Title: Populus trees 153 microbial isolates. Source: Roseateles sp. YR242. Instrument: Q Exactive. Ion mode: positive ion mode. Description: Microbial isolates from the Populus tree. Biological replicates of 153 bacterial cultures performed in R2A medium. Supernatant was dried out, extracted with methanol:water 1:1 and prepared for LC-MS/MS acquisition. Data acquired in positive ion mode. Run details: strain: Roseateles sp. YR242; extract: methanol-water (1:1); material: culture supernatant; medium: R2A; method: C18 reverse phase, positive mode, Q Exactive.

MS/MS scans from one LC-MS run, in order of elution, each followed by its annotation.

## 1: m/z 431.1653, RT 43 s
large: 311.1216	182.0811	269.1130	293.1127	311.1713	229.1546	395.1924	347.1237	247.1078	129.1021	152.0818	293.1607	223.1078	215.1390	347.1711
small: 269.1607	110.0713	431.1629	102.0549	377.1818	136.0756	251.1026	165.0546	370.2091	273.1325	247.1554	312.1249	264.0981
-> C18H27N2O10+; most likely C18H26N2O10 as [M+H]+. No structure assigned. Class: Carboxylic acids and derivatives.
Peaks: 102.0549 = C4H8NO2+; 136.0756 = C8H10NO+; 165.0546 = C9H9O3+; 182.0811 = C9H12NO3+; 215.1390 = C10H19N2O3+; 223.1078 = C11H15N2O3+; 229.1546 = C11H21N2O3+; 247.1078 = C13H15N2O3+; 251.1026 = C12H15N2O4+; 269.1130 = C12H17N2O5+; 273.1325 = C13H21O6+; 293.1127 = C14H17N2O5+; 347.1237 = C17H19N2O6+ (CH8O4 lost); 347.1711 = C16H27O8+ (C2N2O2 lost); 431.1629 = C18H27N2O10+ precursor

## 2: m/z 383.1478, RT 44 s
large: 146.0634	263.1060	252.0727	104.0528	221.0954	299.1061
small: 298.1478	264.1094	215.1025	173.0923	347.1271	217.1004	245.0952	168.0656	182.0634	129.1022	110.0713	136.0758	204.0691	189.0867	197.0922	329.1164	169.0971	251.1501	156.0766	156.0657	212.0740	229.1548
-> C14H27N2O8S+; most likely C14H26N2O8S as [M+H]+. No structure assigned. Class: Carboxylic acids and derivatives.
Peaks: 104.0528 = C4H10NS+; 136.0758 = C8H10NO+; 146.0634 = C6H12NOS+; 156.0657 = C7H10NO3+; 168.0656 = C8H10NO3+; 169.0971 = C8H13N2O2+; 173.0923 = C7H13N2O3+; 182.0634 = C9H12NOS+; 189.0867 = C7H13N2O4+; 197.0922 = C9H13N2O3+; 204.0691 = C8H14NO3S+; 215.1025 = C9H15N2O4+; 217.1004 = C9H17N2O2S+; 221.0954 = C8H17N2O3S+; 229.1548 = C11H21N2O3+; 245.0952 = C10H17N2O3S+; 251.1501 = C11H23O6+; 263.1060 = C10H19N2O4S+; 299.1061 = C13H19N2O4S+ (CH8O4 lost); 329.1164 = C14H21N2O5S+ (3 H2O lost); 347.1271 = C14H23N2O6S+ (2 H2O lost)

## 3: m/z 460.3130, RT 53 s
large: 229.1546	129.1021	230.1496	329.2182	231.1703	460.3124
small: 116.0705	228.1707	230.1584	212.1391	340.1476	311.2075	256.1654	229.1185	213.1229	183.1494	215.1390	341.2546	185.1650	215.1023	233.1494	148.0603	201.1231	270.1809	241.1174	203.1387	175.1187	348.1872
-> C21H42N5O6+; most likely C21H41N5O6 as [M+H]+. No structure assigned.
Peaks: 116.0705 = C5H10NO2+; 148.0603 = C5H10NO4+; 183.1494 = C10H19N2O+; 185.1650 = C10H21N2O+; 201.1231 = C9H17N2O3+; 212.1391 = C10H18N3O2+; 213.1229 = C10H17N2O3+; 215.1023 = C9H15N2O4+; 215.1390 = C10H19N2O3+; 228.1707 = C11H22N3O2+; 229.1185 = C10H17N2O4+; 229.1546 = C11H21N2O3+; 230.1496 = C10H20N3O3+; 231.1703 = C11H23N2O3+; 233.1494 = C10H21N2O4+; 256.1654 = C12H22N3O3+; 311.2075 = C15H27N4O3+; 329.2182 = C15H29N4O4+; 341.2546 = C17H33N4O3+; 460.3124 = C21H42N5O6+ precursor
